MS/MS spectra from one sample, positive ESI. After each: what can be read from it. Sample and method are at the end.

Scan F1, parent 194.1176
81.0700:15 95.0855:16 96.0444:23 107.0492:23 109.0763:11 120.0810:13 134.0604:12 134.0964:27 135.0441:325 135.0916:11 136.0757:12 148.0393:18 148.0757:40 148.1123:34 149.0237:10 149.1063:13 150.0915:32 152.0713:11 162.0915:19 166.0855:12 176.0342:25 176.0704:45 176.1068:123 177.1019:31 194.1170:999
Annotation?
Ion formula C11H16NO2+; adduct and structure open. (p = 1.00). RT 1.1 min.
Assigned peaks: 194.1170: precursor; 176.1068: C11H14NO+; 162.0915: C10H12NO+; 150.0915: C9H12NO+; 148.1123: C10H14N+; 148.0757: C9H10NO+; 135.0441: C8H7O2+; 134.0964: C9H12N+; 120.0810: C8H10N+; 107.0492: C7H7O+; 96.0444: C5H6NO+; 95.0855: C7H11+; 81.0700: C6H9+

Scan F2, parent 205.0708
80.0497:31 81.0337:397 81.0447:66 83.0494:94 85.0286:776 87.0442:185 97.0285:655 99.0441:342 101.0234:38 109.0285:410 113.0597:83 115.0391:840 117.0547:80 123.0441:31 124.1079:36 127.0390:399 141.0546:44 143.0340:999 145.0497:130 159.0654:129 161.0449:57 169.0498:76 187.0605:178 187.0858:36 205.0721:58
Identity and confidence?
Ion formula C8H13O6+; adduct and structure open. (p = 1.00). RT 1.1 min.
Assigned peaks: 205.0721: precursor; 187.0605: C8H11O5+; 169.0498: C8H9O4+; 161.0449: C6H9O5+; 159.0654: C7H11O4+; 145.0497: C6H9O4+; 143.0340: C6H7O4+; 141.0546: C7H9O3+; 127.0390: C6H7O3+; 117.0547: C5H9O3+; 115.0391: C5H7O3+; 113.0597: C6H9O2+; 109.0285: C6H5O2+; 99.0441: C5H7O2+; 97.0285: C5H5O2+; 87.0442: C4H7O2+; 85.0286: C4H5O2+; 83.0494: C5H7O+; 81.0337: C5H5O+

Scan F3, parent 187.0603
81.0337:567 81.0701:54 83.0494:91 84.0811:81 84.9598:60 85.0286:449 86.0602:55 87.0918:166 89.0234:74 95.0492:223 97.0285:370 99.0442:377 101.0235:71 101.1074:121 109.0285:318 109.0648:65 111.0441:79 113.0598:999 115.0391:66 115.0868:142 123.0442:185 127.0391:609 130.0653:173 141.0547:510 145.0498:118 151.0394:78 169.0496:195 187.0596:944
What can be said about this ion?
Ion formula C8H11O5+; adduct and structure open. (p = 0.99). RT 1.0 min.
Assigned peaks: 187.0596: precursor; 169.0496: C8H9O4+; 151.0394: C8H7O3+; 145.0498: C6H9O4+; 141.0547: C7H9O3+; 127.0391: C6H7O3+; 123.0442: C7H7O2+; 115.0391: C5H7O3+; 113.0598: C6H9O2+; 111.0441: C6H7O2+; 109.0648: C7H9O+; 109.0285: C6H5O2+; 101.0235: C4H5O3+; 99.0442: C5H7O2+; 97.0285: C5H5O2+; 95.0492: C6H7O+; 89.0234: C3H5O3+; 85.0286: C4H5O2+; 83.0494: C5H7O+; 81.0701: C6H9+; 81.0337: C5H5O+

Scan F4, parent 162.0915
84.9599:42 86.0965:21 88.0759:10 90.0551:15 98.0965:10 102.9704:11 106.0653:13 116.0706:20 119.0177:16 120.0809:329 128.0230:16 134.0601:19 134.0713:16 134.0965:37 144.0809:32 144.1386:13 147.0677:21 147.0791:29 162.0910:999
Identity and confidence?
Ion formula C10H12NO+; adduct and structure open. (p = 0.99). RT 1.0 min.
Assigned peaks: 162.0910: precursor; 144.0809: C10H10N+; 134.0965: C9H12N+; 134.0601: C8H8NO+; 120.0809: C8H10N+

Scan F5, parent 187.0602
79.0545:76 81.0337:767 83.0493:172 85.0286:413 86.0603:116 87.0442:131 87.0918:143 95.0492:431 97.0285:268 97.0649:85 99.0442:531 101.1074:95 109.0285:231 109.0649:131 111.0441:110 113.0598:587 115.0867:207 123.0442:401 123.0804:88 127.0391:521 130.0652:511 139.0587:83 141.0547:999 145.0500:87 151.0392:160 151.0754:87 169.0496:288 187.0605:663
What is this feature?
Ion formula C8H11O5+; adduct and structure open. (p = 0.99). RT 1.2 min.
Assigned peaks: 187.0605: precursor; 169.0496: C8H9O4+; 151.0392: C8H7O3+; 145.0500: C6H9O4+; 141.0547: C7H9O3+; 127.0391: C6H7O3+; 123.0442: C7H7O2+; 113.0598: C6H9O2+; 111.0441: C6H7O2+; 109.0649: C7H9O+; 109.0285: C6H5O2+; 99.0442: C5H7O2+; 97.0649: C6H9O+; 97.0285: C5H5O2+; 95.0492: C6H7O+; 87.0442: C4H7O2+; 85.0286: C4H5O2+; 83.0493: C5H7O+; 81.0337: C5H5O+; 79.0545: C6H7+

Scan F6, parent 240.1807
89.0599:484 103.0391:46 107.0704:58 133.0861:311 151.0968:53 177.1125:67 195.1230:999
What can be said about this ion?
Likely formula C10H22O5 ([M+NH4]+, ion C10H26NO5+). Likely class: Organooxygen compounds. (p = 0.94). RT 1.2 min.
Assigned peaks: 195.1230: C8H19O5+; 177.1125: C8H17O4+; 151.0968: C6H15O4+; 107.0704: C4H11O3+; 103.0391: C4H7O3+; 89.0599: C4H9O2+
Candidates for C10H22O5 [M+NH4]+, with the chance of each: 3,6,9,12-Tetraoxatetradecan-1-ol, CCOCCOCCOCCOCCO 43%; not listed 57%

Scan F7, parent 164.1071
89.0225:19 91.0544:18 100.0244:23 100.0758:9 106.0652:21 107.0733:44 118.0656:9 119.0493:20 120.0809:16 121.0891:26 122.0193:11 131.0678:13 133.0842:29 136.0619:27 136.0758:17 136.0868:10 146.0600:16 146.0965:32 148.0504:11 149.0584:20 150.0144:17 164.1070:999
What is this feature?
Likely formula C10H13NO ([M+H]+, ion C10H14NO+). (p = 0.95). RT 1.0 min.
Assigned peaks: 164.1070: precursor; 146.0965: C10H12N+; 136.0758: C8H10NO+; 121.0891: C8H11N+•; 120.0809: C8H10N+; 119.0493: C8H7O+; 118.0656: C8H8N+; 107.0733: C7H9N+•; 106.0652: C7H8N+; 100.0758: C5H10NO+; 91.0544: C7H7+
Candidates for C10H13NO [M+H]+, with the chance of each: 5-acetyl-6-methyl-2,3-dihydro-1H-pyrrolizine, CC(=O)c1c(C)cc2n1CCC2 9%; C=C(O)CNc1cccc(C)c1 (in silico) 4%; not listed 87%

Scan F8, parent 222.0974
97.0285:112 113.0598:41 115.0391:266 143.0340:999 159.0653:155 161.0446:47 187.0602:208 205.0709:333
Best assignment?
Likely formula C8H12O6 ([M+NH4]+, ion C8H16NO6+). (p = 0.99). RT 1.0 min.
Assigned peaks: 205.0709: C8H13O6+; 187.0602: C8H11O5+; 161.0446: C6H9O5+; 159.0653: C7H11O4+; 143.0340: C6H7O4+; 115.0391: C5H7O3+; 113.0598: C6H9O2+; 97.0285: C5H5O2+

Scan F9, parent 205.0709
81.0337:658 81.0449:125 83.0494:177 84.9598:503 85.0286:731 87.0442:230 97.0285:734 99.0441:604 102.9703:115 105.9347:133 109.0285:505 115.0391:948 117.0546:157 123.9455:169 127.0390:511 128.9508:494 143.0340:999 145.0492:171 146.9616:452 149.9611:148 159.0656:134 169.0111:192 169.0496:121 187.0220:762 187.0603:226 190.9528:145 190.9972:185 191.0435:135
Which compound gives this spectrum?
Ion formula C8H13O6+; adduct and structure open. (p = 0.99). RT 0.9 min.
Assigned peaks: 187.0603: C8H11O5+; 169.0496: C8H9O4+; 159.0656: C7H11O4+; 145.0492: C6H9O4+; 143.0340: C6H7O4+; 127.0390: C6H7O3+; 117.0546: C5H9O3+; 115.0391: C5H7O3+; 109.0285: C6H5O2+; 99.0441: C5H7O2+; 97.0285: C5H5O2+; 87.0442: C4H7O2+; 85.0286: C4H5O2+; 83.0494: C5H7O+; 81.0337: C5H5O+

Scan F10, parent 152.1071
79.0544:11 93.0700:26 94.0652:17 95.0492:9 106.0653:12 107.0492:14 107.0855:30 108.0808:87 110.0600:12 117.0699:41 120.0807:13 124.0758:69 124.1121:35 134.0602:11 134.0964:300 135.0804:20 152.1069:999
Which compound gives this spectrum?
Ion formula C9H14NO+; adduct and structure open. (p = 1.00). RT 1.2 min.
Assigned peaks: 152.1069: precursor; 135.0804: C9H11O+; 134.0964: C9H12N+; 124.1121: C8H14N+; 124.0758: C7H10NO+; 120.0807: C8H10N+; 117.0699: C9H9+; 110.0600: C6H8NO+; 108.0808: C7H10N+; 107.0855: C8H11+; 107.0492: C7H7O+; 106.0653: C7H8N+; 94.0652: C6H8N+; 93.0700: C7H9+

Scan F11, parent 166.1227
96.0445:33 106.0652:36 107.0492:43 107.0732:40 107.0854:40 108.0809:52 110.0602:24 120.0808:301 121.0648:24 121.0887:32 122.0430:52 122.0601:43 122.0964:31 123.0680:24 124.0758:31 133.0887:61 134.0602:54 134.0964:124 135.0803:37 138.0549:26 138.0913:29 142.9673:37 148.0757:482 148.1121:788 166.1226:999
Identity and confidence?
Ion formula C10H16NO+; adduct and structure open. (p = 1.00). RT 1.0 min.
Assigned peaks: 166.1226: precursor; 148.1121: C10H14N+; 135.0803: C9H11O+; 134.0964: C9H12N+; 122.0601: C7H8NO+; 120.0808: C8H10N+; 108.0809: C7H10N+; 107.0854: C8H11+; 107.0492: C7H7O+; 106.0652: C7H8N+; 96.0445: C5H6NO+

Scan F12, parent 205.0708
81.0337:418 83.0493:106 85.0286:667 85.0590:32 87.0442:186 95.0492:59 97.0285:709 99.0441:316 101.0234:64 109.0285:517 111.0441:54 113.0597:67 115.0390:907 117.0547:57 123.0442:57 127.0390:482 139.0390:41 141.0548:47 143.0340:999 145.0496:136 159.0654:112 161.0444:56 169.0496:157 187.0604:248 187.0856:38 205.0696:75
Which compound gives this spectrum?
Ion formula C8H13O6+; adduct and structure open. (p = 1.00). RT 1.0 min.
Assigned peaks: 205.0696: precursor; 187.0604: C8H11O5+; 169.0496: C8H9O4+; 161.0444: C6H9O5+; 159.0654: C7H11O4+; 145.0496: C6H9O4+; 143.0340: C6H7O4+; 141.0548: C7H9O3+; 139.0390: C7H7O3+; 127.0390: C6H7O3+; 123.0442: C7H7O2+; 117.0547: C5H9O3+; 115.0390: C5H7O3+; 113.0597: C6H9O2+; 111.0441: C6H7O2+; 109.0285: C6H5O2+; 101.0234: C4H5O3+; 99.0441: C5H7O2+; 97.0285: C5H5O2+; 95.0492: C6H7O+; 87.0442: C4H7O2+; 85.0286: C4H5O2+; 83.0493: C5H7O+; 81.0337: C5H5O+

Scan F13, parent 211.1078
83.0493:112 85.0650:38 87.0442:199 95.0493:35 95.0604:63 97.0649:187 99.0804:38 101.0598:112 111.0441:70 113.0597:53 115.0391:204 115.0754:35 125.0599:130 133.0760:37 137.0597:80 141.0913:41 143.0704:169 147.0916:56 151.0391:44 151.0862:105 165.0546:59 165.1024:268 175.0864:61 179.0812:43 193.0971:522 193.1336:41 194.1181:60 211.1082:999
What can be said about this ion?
Likely formula C10H14N2O3 ([M+H]+, ion C10H15N2O3+). (p = 0.72). RT 1.0 min.
Assigned peaks: 211.1082: precursor; 193.0971: C10H13N2O2+; 179.0812: C9H11N2O2+; 175.0864: C10H11N2O+; 165.1024: C9H13N2O+; 165.0546: C9H9O3+; 151.0862: C8H11N2O+; 151.0391: C8H7O3+; 147.0916: C9H11N2+; 143.0704: C7H11O3+; 141.0913: C8H13O2+; 137.0597: C8H9O2+; 133.0760: C8H9N2+; 125.0599: C7H9O2+; 115.0754: C6H11O2+; 115.0391: C5H7O3+; 113.0597: C6H9O2+; 111.0441: C6H7O2+; 101.0598: C5H9O2+; 99.0804: C6H11O+; 97.0649: C6H9O+; 95.0604: C5H7N2+; 95.0493: C6H7O+; 87.0442: C4H7O2+; 85.0650: C5H9O+; 83.0493: C5H7O+

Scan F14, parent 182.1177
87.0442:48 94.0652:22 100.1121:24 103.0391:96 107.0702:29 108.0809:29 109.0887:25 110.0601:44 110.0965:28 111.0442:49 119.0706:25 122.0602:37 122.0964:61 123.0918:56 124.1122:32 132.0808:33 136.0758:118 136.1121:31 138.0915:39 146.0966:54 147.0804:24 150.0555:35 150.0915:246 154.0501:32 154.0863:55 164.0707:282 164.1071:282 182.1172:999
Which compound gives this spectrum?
Ion formula C10H16NO2+; adduct and structure open. (p = 0.99). RT 1.0 min.
Assigned peaks: 182.1172: precursor; 164.1071: C10H14NO+; 154.0863: C8H12NO2+; 150.0915: C9H12NO+; 147.0804: C10H11O+; 146.0966: C10H12N+; 138.0915: C8H12NO+; 136.1121: C9H14N+; 136.0758: C8H10NO+; 132.0808: C9H10N+; 124.1122: C8H14N+; 122.0964: C8H12N+; 122.0602: C7H8NO+; 111.0442: C6H7O2+; 110.0965: C7H12N+; 110.0601: C6H8NO+; 108.0809: C7H10N+; 100.1121: C6H14N+; 94.0652: C6H8N+; 87.0442: C4H7O2+

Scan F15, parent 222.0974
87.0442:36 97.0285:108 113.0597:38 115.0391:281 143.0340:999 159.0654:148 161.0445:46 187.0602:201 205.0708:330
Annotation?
Likely formula C8H12O6 ([M+NH4]+, ion C8H16NO6+). (p = 0.99). RT 1.0 min.
Assigned peaks: 205.0708: C8H13O6+; 187.0602: C8H11O5+; 161.0445: C6H9O5+; 159.0654: C7H11O4+; 143.0340: C6H7O4+; 115.0391: C5H7O3+; 97.0285: C5H5O2+

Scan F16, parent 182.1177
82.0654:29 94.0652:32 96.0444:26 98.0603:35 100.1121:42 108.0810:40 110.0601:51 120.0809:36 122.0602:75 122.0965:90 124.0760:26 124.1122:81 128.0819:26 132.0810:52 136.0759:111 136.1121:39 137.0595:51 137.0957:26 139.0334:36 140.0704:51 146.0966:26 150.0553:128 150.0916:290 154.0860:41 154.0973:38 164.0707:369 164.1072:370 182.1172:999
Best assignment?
Ion formula C10H16NO2+; adduct and structure open. (p = 0.99). RT 1.2 min.
Assigned peaks: 182.1172: precursor; 164.1072: C10H14NO+; 154.0860: C8H12NO2+; 150.0916: C9H12NO+; 146.0966: C10H12N+; 140.0704: C7H10NO2+; 137.0957: C9H13O+; 137.0595: C8H9O2+; 136.1121: C9H14N+; 136.0759: C8H10NO+; 132.0810: C9H10N+; 124.1122: C8H14N+; 124.0760: C7H10NO+; 122.0965: C8H12N+; 122.0602: C7H8NO+; 120.0809: C8H10N+; 110.0601: C6H8NO+; 108.0810: C7H10N+; 100.1121: C6H14N+; 98.0603: C5H8NO+; 96.0444: C5H6NO+; 94.0652: C6H8N+; 82.0654: C5H8N+

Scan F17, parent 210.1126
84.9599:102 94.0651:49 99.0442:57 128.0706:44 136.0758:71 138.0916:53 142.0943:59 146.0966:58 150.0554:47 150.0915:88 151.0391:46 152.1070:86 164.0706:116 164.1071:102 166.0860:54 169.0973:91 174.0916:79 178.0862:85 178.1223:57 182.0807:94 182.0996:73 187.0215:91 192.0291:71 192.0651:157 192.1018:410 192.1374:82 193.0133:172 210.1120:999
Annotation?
Ion formula C11H16NO3+; adduct and structure open. (p = 1.00). RT 1.1 min.
Assigned peaks: 210.1120: precursor; 192.1018: C11H14NO2+; 182.0807: C9H12NO3+; 178.0862: C10H12NO2+; 174.0916: C11H12NO+; 166.0860: C9H12NO2+; 164.1071: C10H14NO+; 164.0706: C9H10NO2+; 152.1070: C9H14NO+; 151.0391: C8H7O3+; 150.0915: C9H12NO+; 150.0554: C8H8NO2+; 146.0966: C10H12N+; 138.0916: C8H12NO+; 136.0758: C8H10NO+; 128.0706: C6H10NO2+; 99.0442: C5H7O2+; 94.0651: C6H8N+
Candidates for C11H15NO3 [M+H]+, with the chance of each: p-Lactophenetide, CCOc1ccc(NC(=O)C(C)O)cc1 20%; not listed 80%

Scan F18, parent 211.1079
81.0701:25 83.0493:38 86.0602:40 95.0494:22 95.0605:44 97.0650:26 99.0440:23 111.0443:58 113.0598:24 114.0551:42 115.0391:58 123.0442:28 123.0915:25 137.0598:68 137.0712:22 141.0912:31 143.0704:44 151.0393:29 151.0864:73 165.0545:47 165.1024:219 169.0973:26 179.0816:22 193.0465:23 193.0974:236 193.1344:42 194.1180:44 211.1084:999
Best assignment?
Ion formula C10H15N2O3+; adduct and structure open. (p = 0.99). RT 1.1 min.
Assigned peaks: 211.1084: precursor; 193.0974: C10H13N2O2+; 179.0816: C9H11N2O2+; 169.0973: C8H13N2O2+; 165.1024: C9H13N2O+; 165.0545: C9H9O3+; 151.0864: C8H11N2O+; 151.0393: C8H7O3+; 143.0704: C7H11O3+; 141.0912: C8H13O2+; 137.0712: C7H9N2O+; 137.0598: C8H9O2+; 123.0915: C7H11N2+; 123.0442: C7H7O2+; 115.0391: C5H7O3+; 114.0551: C5H8NO2+; 113.0598: C6H9O2+; 111.0443: C6H7O2+; 99.0440: C5H7O2+; 97.0650: C6H9O+; 95.0605: C5H7N2+; 95.0494: C6H7O+; 86.0602: C4H8NO+; 83.0493: C5H7O+; 81.0701: C6H9+

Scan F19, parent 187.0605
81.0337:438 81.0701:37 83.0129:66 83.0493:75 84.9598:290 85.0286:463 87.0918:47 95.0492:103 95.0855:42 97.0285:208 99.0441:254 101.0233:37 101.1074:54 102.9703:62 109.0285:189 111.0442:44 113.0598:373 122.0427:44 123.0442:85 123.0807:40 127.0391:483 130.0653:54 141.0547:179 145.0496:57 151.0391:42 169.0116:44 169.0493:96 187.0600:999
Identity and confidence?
Ion formula C8H11O5+; adduct and structure open. (p = 0.97). RT 0.9 min.
Assigned peaks: 187.0600: precursor; 169.0493: C8H9O4+; 151.0391: C8H7O3+; 145.0496: C6H9O4+; 141.0547: C7H9O3+; 127.0391: C6H7O3+; 123.0442: C7H7O2+; 113.0598: C6H9O2+; 111.0442: C6H7O2+; 109.0285: C6H5O2+; 101.0233: C4H5O3+; 99.0441: C5H7O2+; 97.0285: C5H5O2+; 95.0492: C6H7O+; 85.0286: C4H5O2+; 83.0493: C5H7O+; 83.0129: C4H3O2+; 81.0701: C6H9+; 81.0337: C5H5O+

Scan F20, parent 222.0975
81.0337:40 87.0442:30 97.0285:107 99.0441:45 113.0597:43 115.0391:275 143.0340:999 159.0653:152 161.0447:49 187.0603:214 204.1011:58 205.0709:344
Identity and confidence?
Likely formula C8H12O6 ([M+NH4]+, ion C8H16NO6+). (p = 0.99). RT 0.8 min.
Assigned peaks: 205.0709: C8H13O6+; 187.0603: C8H11O5+; 161.0447: C6H9O5+; 159.0653: C7H11O4+; 143.0340: C6H7O4+; 115.0391: C5H7O3+; 113.0597: C6H9O2+; 99.0441: C5H7O2+; 97.0285: C5H5O2+; 81.0337: C5H5O+

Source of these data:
Source given for the study: environmental samples
Acquired on: Q Exactive
Preparation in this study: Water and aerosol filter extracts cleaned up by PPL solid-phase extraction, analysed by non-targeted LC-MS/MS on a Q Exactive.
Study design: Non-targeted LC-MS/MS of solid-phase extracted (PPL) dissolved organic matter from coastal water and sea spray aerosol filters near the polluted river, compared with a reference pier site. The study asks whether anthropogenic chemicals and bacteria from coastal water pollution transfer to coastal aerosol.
Material: aerosol filter extract
Title: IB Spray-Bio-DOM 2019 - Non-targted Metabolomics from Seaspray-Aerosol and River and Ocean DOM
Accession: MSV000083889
